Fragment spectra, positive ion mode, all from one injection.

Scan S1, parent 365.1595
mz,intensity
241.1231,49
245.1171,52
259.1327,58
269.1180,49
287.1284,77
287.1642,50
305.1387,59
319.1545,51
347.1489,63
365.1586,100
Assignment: Composition C19H25O7+; not identified further. Estimated probability 1.00. Retention time: 7.0 min.

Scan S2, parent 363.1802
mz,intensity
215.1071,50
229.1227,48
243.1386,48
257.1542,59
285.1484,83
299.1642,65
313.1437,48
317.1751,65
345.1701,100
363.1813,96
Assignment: Main product ions: 345.1701 C20H25O5+, 317.1751 C19H25O4+, 299.1642 C19H23O3+, 285.1484 C18H21O3+, 257.1542 C17H21O2+, 215.1071 C14H15O2+. Composition C20H27O6+; not identified further. Estimated probability 1.00. Retention time: 7.0 min.

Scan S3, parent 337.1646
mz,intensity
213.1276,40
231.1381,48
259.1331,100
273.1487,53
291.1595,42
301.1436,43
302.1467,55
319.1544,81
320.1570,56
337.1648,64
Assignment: Fragments: 319.1544 C18H23O5+, 259.1331 C16H19O3+. Likely formula C18H24O6 ([M+H]+, ion C18H25O6+). Estimated probability 0.98. Retention time: 7.0 min.

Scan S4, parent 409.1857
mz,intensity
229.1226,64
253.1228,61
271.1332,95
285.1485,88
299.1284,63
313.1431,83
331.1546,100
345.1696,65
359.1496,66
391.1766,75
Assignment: Peaks explained: 331.1546 C19H23O5+, 313.1431 C19H21O4+, 285.1485 C18H21O3+, 271.1332 C17H19O3+. Composition C21H29O8+; not identified further. Estimated probability 1.00. Retention time: 7.0 min.

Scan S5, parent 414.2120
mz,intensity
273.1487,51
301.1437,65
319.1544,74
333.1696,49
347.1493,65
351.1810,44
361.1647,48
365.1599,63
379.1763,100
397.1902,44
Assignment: Fragments: 379.1763 C20H27O7+, 319.1544 C18H23O5+. Likely formula C20H28O8 ([M+NH4]+, ion C20H32NO8+). Estimated probability 0.98. Retention time: 7.0 min.

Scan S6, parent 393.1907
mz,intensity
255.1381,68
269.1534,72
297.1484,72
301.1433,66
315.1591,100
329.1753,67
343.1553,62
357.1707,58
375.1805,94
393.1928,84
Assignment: Likely formula C21H28O7 ([M+H]+, ion C21H29O7+). Estimated probability 0.88. Retention time: 7.1 min.

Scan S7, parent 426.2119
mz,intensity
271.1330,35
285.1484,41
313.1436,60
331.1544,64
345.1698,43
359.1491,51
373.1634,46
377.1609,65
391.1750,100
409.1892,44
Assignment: Likely formula C21H28O8 ([M+NH4]+, ion C21H32NO8+). Estimated probability 0.97. Retention time: 7.1 min.

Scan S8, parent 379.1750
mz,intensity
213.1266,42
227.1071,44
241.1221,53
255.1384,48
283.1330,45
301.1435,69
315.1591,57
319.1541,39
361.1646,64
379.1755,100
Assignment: Fragments: 361.1646 C20H25O6+, 315.1591 C19H23O4+, 301.1435 C18H21O4+, 283.1330 C18H19O3+, 255.1384 C17H19O2+, 241.1221 C16H17O2+. Composition C20H27O7+; not identified further. Estimated probability 1.00. Retention time: 7.1 min.

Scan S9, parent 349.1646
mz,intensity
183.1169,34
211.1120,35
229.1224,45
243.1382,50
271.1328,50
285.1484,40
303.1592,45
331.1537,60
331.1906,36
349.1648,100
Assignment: Peaks explained: 331.1537 C19H23O5+, 271.1328 C17H19O3+. Composition C19H25O6+; not identified further. Estimated probability 1.00. Retention time: 7.1 min.

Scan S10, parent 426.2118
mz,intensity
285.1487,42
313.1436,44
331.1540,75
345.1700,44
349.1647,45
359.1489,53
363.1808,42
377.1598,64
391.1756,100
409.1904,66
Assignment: Assigned ions: 391.1756 C21H27O7+, 377.1598 C20H25O7+, 359.1489 C20H23O6+, 349.1647 C19H25O6+, 331.1540 C19H23O5+, 313.1436 C19H21O4+. Likely formula C21H28O8 ([M+NH4]+, ion C21H32NO8+). Estimated probability 0.96. Retention time: 7.2 min.

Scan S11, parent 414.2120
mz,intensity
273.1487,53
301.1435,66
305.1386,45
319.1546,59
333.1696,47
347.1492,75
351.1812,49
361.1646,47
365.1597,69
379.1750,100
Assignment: Likely formula C20H28O8 ([M+NH4]+, ion C20H32NO8+). Estimated probability 0.98. Retention time: 7.2 min.

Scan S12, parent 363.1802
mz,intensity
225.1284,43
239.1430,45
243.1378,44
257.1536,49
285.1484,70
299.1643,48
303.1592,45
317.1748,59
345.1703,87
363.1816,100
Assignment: Composition C20H27O6+; not identified further. Estimated probability 1.00. Retention time: 7.3 min.

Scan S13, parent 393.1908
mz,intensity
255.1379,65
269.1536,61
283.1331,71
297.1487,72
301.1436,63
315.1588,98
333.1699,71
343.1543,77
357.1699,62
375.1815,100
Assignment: Likely formula C21H28O7 ([M+H]+, ion C21H29O7+). Estimated probability 0.88. Retention time: 7.3 min.

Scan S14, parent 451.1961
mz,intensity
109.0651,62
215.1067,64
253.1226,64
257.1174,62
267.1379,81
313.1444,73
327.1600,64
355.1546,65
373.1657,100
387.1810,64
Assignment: Assigned ions: 373.1657 C21H25O6+, 355.1546 C21H23O5+, 313.1444 C19H21O4+, 267.1379 C18H19O2+. Likely formula C23H30O9 ([M+H]+, ion C23H31O9+). Estimated probability 0.84. Retention time: 7.3 min.

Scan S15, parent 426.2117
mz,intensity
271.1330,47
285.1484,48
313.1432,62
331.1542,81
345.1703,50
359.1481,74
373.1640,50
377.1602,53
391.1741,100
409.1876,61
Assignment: Likely formula C21H28O8 ([M+NH4]+, ion C21H32NO8+). Estimated probability 0.96. Retention time: 7.3 min.

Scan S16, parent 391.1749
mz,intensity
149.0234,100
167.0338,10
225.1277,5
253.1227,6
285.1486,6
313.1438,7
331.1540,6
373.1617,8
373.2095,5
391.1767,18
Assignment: Assigned ions: 331.1540 C19H23O5+, 313.1438 C19H21O4+, 285.1486 C18H21O3+, 253.1227 C17H17O2+, 167.0338 C8H7O4+, 149.0234 C8H5O3+. Composition C21H27O7+; not identified further. Estimated probability 1.00. Retention time: 7.4 min.

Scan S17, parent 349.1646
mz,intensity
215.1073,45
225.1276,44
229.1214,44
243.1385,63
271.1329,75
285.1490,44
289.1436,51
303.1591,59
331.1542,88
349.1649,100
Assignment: Composition C19H25O6+; not identified further. Estimated probability 1.00. Retention time: 7.4 min.

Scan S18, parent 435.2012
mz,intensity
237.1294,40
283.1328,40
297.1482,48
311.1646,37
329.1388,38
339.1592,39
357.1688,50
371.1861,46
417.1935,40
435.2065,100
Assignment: Likely formula C23H30O8 ([M+H]+, ion C23H31O8+). Estimated probability 0.84. Retention time: 7.5 min.

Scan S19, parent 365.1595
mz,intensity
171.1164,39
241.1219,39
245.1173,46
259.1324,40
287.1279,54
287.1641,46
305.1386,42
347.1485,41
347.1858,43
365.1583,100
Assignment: Main product ions: 287.1641 C18H23O3+, 287.1279 C17H19O4+, 245.1173 C15H17O3+. Likely formula C19H24O7 ([M+H]+, ion C19H25O7+). Estimated probability 0.73. Retention time: 7.5 min.

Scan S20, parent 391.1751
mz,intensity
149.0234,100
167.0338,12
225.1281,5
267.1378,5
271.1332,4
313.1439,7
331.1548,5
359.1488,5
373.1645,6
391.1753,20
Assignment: Composition C21H27O7+; not identified further. Estimated probability 1.00. Retention time: 7.6 min.

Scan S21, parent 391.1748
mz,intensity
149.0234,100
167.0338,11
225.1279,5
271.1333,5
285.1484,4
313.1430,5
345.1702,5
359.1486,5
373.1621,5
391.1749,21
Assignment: Composition C21H27O7+; not identified further. Estimated probability 0.99. Retention time: 7.7 min.

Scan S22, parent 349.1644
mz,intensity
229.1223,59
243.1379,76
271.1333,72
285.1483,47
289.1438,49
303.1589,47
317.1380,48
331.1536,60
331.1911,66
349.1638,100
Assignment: Composition C19H25O6+; not identified further. Estimated probability 1.00. Retention time: 7.7 min.

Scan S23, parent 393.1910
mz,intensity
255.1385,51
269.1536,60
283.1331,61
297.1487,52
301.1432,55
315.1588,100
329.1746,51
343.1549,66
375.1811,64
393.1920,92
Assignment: Likely formula C21H28O7 ([M+H]+, ion C21H29O7+). Estimated probability 0.85. Retention time: 7.9 min.

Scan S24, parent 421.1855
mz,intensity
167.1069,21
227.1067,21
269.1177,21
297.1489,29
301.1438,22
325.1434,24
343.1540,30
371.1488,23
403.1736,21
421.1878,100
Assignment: Likely formula C22H28O8 ([M+H]+, ion C22H29O8+). Estimated probability 0.86. Retention time: 7.9 min.

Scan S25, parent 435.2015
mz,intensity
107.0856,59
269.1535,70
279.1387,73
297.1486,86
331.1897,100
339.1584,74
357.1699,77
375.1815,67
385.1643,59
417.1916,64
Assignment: Peaks explained: 357.1699 C21H25O5+, 339.1584 C21H23O4+, 331.1897 C20H27O4+, 297.1486 C19H21O3+. Composition C23H31O8+; not identified further. Estimated probability 0.99. Retention time: 7.9 min.

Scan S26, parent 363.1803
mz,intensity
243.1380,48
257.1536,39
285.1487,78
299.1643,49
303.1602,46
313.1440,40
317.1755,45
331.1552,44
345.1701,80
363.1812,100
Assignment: Fragment formulas: 345.1701 C20H25O5+, 299.1643 C19H23O3+, 285.1487 C18H21O3+. Likely formula C20H26O6 ([M+H]+, ion C20H27O6+). Estimated probability 0.89. Retention time: 7.9 min.

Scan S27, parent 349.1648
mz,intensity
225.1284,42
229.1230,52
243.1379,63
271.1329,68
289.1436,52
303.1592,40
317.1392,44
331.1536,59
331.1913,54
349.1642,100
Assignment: Composition C19H25O6+; not identified further. Estimated probability 1.00. Retention time: 8.0 min.

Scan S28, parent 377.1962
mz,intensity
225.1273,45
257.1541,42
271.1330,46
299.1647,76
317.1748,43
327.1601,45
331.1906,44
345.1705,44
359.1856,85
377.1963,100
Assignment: Likely formula C21H28O6 ([M+H]+, ion C21H29O6+). Estimated probability 0.86. Retention time: 8.0 min.

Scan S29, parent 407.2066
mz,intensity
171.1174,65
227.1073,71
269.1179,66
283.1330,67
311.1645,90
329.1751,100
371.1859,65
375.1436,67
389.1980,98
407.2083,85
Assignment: Fragment formulas: 329.1751 C20H25O4+, 311.1645 C20H23O3+, 227.1073 C15H15O2+, 171.1174 C13H15+. Likely formula C22H30O7 ([M+H]+, ion C22H31O7+). Estimated probability 0.92. Retention time: 8.0 min.

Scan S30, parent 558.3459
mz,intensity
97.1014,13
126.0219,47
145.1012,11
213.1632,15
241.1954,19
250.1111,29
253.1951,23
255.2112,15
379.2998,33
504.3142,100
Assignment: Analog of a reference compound (CC(CCCNCCS(=O)(=O)O)C1CCC2C3C(O)CC4CC(O)CCC4(C)C3CC(O)C12C); mass difference +56.0262, +C3H4O. Ion C29H52NO7S+, neutral C29H51NO7S. The scaffold is a hypothesis. Retention time: 8.1 min.

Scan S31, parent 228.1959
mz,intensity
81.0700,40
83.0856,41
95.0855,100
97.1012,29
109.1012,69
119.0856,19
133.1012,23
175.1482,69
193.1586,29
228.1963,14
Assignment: Composition C13H26NO2+; not identified further. Likely class: Fatty Acyls. Estimated probability 1.00. Retention time: 8.1 min.

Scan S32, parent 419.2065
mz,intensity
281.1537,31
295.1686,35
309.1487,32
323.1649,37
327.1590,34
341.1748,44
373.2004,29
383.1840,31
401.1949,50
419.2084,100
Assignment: Composition C23H31O7+; not identified further. Estimated probability 0.99. Retention time: 8.1 min.

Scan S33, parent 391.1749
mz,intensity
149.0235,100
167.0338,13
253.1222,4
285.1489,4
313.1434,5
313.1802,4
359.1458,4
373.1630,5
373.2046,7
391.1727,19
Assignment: Likely formula C21H26O7 ([M+H]+, ion C21H27O7+). Estimated probability 0.78. Retention time: 8.3 min.

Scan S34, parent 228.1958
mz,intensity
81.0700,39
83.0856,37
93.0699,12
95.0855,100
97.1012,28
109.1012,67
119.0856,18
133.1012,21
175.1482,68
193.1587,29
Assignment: Composition C13H26NO2+; not identified further. Likely class: Fatty Acyls. Estimated probability 1.00. Retention time: 8.3 min.

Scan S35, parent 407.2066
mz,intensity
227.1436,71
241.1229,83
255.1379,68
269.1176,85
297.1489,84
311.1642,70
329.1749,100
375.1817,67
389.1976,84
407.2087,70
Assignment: Main product ions: 329.1749 C20H25O4+, 297.1489 C19H21O3+. Composition C22H31O7+; not identified further. Estimated probability 1.00. Retention time: 8.3 min.

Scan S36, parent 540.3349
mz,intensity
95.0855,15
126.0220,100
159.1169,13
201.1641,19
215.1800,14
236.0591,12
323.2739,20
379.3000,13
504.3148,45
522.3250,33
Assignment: Level 3: related to the [M+H]+ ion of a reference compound, CC(CCC(=O)O)C1CCC2C3CCC4CC(NCCS(=O)(=O)O)CCC4(C)C3CCC12C, with +C3H4O (+56.0262 Da). Ion C29H50NO6S+, neutral C29H49NO6S. The link is tentative. Retention time: 8.3 min.

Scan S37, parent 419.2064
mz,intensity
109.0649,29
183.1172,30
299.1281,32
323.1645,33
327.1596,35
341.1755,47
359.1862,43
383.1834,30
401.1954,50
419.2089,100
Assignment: Composition C23H31O7+; not identified further. Estimated probability 0.99. Retention time: 8.4 min.

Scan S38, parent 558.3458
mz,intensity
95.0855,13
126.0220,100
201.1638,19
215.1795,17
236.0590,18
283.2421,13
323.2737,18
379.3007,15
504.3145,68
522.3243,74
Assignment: Fragments: 522.3243 C29H48NO5S+, 126.0220 C2H8NO3S+. Likely formula C29H51NO7S ([M+H]+, ion C29H52NO7S+). Likely class: Steroids and steroid derivatives. Estimated probability 0.93. Retention time: 8.4 min.

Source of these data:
Source given for the study: environmental samples
MS platform: Q Exactive
Study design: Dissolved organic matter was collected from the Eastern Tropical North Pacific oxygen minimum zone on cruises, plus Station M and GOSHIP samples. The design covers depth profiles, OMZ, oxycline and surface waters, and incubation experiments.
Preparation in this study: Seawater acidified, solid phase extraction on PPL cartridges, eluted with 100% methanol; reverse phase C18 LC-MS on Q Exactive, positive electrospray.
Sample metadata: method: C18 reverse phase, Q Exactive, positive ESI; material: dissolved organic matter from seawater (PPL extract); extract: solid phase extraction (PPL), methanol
Project: Lab ETNP 2017 and 2018
